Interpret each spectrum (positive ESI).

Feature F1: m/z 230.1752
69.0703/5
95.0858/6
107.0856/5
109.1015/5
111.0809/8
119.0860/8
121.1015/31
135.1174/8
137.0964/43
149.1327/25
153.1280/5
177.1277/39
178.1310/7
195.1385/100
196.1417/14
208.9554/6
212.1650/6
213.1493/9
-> Likely formula C12H20O3 ([M+NH4]+, ion C12H24NO3+). Likely class: Lactones. tR 3.6 min.

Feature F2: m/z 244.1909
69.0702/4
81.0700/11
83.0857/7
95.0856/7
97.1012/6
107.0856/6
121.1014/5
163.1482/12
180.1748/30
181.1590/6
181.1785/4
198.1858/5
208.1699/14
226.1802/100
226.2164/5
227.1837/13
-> Likely formula C13H25NO3 ([M+H]+, ion C13H26NO3+). tR 3.8 min.
Candidates for C13H25NO3 [M+H]+, with the chance of each: 13-amino-13-oxotridecanoic acid, NC(=O)CCCCCCCCCCCC(=O)O (in silico) 0.21; none of these 0.79

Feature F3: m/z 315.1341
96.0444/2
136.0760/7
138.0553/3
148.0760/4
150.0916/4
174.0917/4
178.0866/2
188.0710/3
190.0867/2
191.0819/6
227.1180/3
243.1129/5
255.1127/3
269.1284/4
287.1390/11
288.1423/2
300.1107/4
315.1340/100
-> Fragment formulas: 287.1390 C16H19N2O3+, 191.0819 C10H11N2O2+, 136.0760 C8H10NO+. Likely formula C17H18N2O4 ([M+H]+, ion C17H19N2O4+). tR 3.9 min.

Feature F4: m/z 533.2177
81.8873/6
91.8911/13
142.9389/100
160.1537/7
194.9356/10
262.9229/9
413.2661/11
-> No confident match or formula. tR 3.9 min.

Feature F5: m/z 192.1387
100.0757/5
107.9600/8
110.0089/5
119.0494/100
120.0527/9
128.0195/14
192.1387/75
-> Fragments: 119.0494 C8H7O+, 100.0757 C5H10NO+. Composition C12H18NO+; not identified further. tR 4.0 min.

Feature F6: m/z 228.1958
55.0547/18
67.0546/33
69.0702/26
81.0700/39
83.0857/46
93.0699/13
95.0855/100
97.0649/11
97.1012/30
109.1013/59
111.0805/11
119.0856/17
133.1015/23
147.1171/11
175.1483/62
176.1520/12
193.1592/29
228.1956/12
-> Composition C13H26NO2+; not identified further. Likely class: Fatty Acyls. tR 4.1 min.

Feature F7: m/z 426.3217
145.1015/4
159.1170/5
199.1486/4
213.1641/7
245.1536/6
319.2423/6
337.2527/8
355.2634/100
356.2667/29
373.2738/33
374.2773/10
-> Fragments: 373.2738 C24H37O3+, 355.2634 C24H35O2+, 337.2527 C24H33O+, 213.1641 C16H21+. [M+NH4]+, C24H40O5, CC(CCC(=O)O)C1CCC2C3C(O)CC4CC(O)CCC4(C)C3CC(O)C12C, cholic acid [level 2]. tR 4.3 min.

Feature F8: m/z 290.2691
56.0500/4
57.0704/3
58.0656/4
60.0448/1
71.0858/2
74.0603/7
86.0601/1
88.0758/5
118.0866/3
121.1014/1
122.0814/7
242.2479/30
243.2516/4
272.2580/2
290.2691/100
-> Composition C16H36NO3+; not identified further. tR 4.3 min.

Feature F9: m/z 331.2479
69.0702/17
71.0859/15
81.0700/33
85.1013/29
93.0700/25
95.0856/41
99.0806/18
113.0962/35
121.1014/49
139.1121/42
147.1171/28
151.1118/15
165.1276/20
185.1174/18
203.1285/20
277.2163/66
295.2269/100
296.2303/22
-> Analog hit: FA 18:1;O2 | [M+H]+ | delta +15.9949 | +O. Ion C18H35O5+, neutral C18H34O5. The link is tentative. tR 4.4 min.

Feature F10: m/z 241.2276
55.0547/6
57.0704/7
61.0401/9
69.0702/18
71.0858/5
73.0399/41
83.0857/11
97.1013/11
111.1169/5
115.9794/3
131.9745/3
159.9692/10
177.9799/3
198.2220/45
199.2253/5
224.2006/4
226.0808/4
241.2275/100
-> Main product ions: 198.2220 C13H28N+, 97.1013 C7H13+, 83.0857 C6H11+, 73.0399 C2H5N2O+, 69.0702 C5H9+, 57.0704 C4H9+. Likely formula C14H28N2O ([M+H]+, ion C14H29N2O+). tR 4.5 min.
Candidates for C14H28N2O [M+H]+, with the chance of each: 5,5-dipentyl-1,3-diazinan-2-one, CCCCCC1(CCCCC)CNC(=O)NC1 0.08; 4-undecylimidazolidin-2-one, CCCCCCCCCCCC1CNC(=O)N1 0.08; none of these 0.84

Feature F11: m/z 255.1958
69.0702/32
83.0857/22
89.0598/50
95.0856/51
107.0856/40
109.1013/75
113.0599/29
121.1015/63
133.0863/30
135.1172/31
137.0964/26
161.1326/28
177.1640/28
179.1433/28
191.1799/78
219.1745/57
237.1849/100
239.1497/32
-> Assigned ions: 237.1849 C15H25O2+, 191.1799 C14H23+. Composition C15H27O3+; not identified further. tR 4.6 min.

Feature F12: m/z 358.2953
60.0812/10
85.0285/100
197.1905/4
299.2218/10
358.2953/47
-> Main product ions: 299.2218 C17H31O4+, 197.1905 C13H25O+, 85.0285 C4H5O2+, 60.0812 C3H10N+. Fragments are those of a acylcarnitine. Mass fits CAR 13:0, C20H39NO4, as [M+H]+. The spectrum gives chain length, not branching or attachment site. tR 4.7 min.

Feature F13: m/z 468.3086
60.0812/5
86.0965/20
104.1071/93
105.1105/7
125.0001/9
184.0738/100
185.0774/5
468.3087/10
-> Main product ions: 184.0738 C5H15NO4P+, 125.0001 C2H6O4P+, 104.1071 C5H14NO+, 86.0965 C5H12N+, 60.0812 C3H10N+. [M+H]+ of LPC 14:0, C22H46NO7P (rule-based lipid annotation). tR 4.8 min.

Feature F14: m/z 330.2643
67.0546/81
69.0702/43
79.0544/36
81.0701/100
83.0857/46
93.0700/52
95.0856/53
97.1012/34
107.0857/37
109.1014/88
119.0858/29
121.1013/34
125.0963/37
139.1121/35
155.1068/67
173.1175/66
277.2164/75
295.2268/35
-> Composition C18H36NO4+; not identified further. tR 4.8 min.

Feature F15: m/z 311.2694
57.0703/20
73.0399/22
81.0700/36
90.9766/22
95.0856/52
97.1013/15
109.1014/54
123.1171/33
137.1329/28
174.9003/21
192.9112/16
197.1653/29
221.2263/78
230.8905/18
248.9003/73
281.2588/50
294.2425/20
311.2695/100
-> Composition C18H35N2O2+; not identified further. tR 4.9 min.

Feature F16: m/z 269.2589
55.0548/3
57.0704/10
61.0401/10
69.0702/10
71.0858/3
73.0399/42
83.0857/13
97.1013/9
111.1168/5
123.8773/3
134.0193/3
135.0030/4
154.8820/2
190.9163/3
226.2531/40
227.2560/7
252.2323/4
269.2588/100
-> Likely formula C16H32N2O ([M+H]+, ion C16H33N2O+). tR 4.9 min.

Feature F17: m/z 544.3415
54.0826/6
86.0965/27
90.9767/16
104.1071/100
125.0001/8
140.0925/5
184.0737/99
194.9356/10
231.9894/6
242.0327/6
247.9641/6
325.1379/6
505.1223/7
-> LPC 20:4, C28H50NO7P, [M+H]+; lysophosphatidylcholine by its class-specific fragments. The chain is known only by its carbons and double bonds. tR 5.1 min.

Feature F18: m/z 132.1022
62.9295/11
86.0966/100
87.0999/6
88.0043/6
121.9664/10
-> Likely formula C6H13NO2 ([M+H]+, ion C6H14NO2+). Likely class: Carboxylic acids and derivatives. tR 5.2 min.
Candidates for C6H13NO2 [M+H]+, with the chance of each: Leucine, CC(C)CC(N)C(=O)O 0.40; Isoleucine, CCC(C)C(N)C(=O)O 0.13; none of these 0.47

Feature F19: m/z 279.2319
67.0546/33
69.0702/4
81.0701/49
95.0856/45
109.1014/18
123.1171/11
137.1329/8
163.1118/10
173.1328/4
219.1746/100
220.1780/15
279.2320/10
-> Main product ions: 219.1746 C15H23O+, 123.1171 C9H15+, 109.1014 C8H13+, 95.0856 C7H11+, 81.0701 C6H9+, 67.0546 C5H7+. Composition C18H31O2+; not identified further. tR 5.2 min.

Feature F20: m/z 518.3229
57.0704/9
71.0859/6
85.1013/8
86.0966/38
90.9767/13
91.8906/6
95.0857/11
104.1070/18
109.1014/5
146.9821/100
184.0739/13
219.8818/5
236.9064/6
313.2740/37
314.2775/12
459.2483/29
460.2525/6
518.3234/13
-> C24H50NO7P, [M+Na]+: LPC 16:0 or an isomer (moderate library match). tR 5.2 min.

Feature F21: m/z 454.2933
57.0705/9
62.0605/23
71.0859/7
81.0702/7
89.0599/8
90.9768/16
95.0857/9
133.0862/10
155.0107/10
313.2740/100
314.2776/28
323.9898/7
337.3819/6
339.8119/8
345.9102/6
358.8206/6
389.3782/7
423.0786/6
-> Main product ions: 313.2740 C19H37O3+, 62.0605 C2H8NO+. lysophosphatidylethanolamine; LPE 16:0; C21H44NO7P; [M+H]+. tR 5.3 min.

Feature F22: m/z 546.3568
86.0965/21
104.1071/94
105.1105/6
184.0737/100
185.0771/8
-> Fragments: 184.0737 C5H15NO4P+, 104.1071 C5H14NO+, 86.0965 C5H12N+. Fragments are those of a lysophosphatidylcholine. Mass fits LPC 20:3, C28H52NO7P, as [M+H]+. Double-bond position and branching are not determined. tR 5.3 min.

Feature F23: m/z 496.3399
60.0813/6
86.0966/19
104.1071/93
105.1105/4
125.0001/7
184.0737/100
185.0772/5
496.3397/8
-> Assigned ions: 184.0737 C5H15NO4P+, 125.0001 C2H6O4P+, 104.1071 C5H14NO+, 86.0966 C5H12N+. Level 3: LPC 16:0 | C24H50NO7P | [M+H]+. tR 5.4 min.

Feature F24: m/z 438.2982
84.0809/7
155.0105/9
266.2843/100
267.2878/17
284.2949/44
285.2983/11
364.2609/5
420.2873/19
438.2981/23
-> Lipid LPE O-16:1 (C21H44NO6P, [M+H]+), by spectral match. tR 5.4 min.

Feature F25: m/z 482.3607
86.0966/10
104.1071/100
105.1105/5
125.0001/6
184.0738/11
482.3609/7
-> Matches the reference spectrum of LPC O-16:0: C24H52NO6P, ion [M+H]+. tR 5.4 min.

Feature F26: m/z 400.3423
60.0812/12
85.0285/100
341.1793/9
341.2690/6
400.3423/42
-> Composition C23H46NO4+; not identified further. tR 5.4 min.

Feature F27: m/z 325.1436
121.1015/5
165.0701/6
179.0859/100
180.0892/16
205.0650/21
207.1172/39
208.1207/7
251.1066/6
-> Composition C20H21O4+; not identified further. tR 5.5 min.

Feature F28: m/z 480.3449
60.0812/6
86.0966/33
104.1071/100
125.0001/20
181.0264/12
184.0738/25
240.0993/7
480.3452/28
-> Peaks explained: 104.1071 C5H14NO+, 86.0966 C5H12N+. Composition C24H51NO6P+; not identified further. Likely class: Glycerophospholipids. tR 5.5 min.

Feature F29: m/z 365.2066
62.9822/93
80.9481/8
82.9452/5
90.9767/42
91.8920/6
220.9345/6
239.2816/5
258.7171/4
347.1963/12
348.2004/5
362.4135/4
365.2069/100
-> Unknown. tR 5.5 min.

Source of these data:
Sample origin: Homo sapiens
Mass spectrometer: Q Exactive
Preparation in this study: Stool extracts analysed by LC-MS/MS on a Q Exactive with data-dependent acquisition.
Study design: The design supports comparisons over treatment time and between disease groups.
Material: feces
Time: week 2
Clinical group: ulcerative colitis
Title: Untargeted Metabolomics Samples UCSD
